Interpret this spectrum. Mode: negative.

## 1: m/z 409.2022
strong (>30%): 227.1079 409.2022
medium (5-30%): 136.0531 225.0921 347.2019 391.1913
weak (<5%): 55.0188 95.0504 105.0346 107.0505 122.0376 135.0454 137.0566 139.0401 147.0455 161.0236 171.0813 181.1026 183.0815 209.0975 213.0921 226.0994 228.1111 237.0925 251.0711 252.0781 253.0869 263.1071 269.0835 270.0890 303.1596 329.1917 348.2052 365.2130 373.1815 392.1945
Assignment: Ion formula C25H29O5-; adduct and structure open. Class: Stilbenes. Collision energy 27.5.
Peak formulas, by exact mass: 107.0505 C7H7O- | 135.0454 C8H7O2- | 136.0531 C8H8O2-• | 183.0815 C13H11O- | 225.0921 C15H13O2- (loss of C10H16O3) | 227.1079 C15H15O2- (loss of C10H14O3) | 237.0925 C16H13O2- (loss of C9H16O3) | 347.2019 C24H27O2- (loss of CH2O3) | 373.1815 C25H25O3- (loss of 2 H2O) | 391.1913 C25H27O4- (loss of H2O) | 409.2022 C25H29O5- (precursor)

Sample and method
Source given for the study: Amorpha fruticosa
Acquired on: Q Exactive
Project: Reference metabolome of Amorpha fruticosa, several tissues, redundant spectra removed
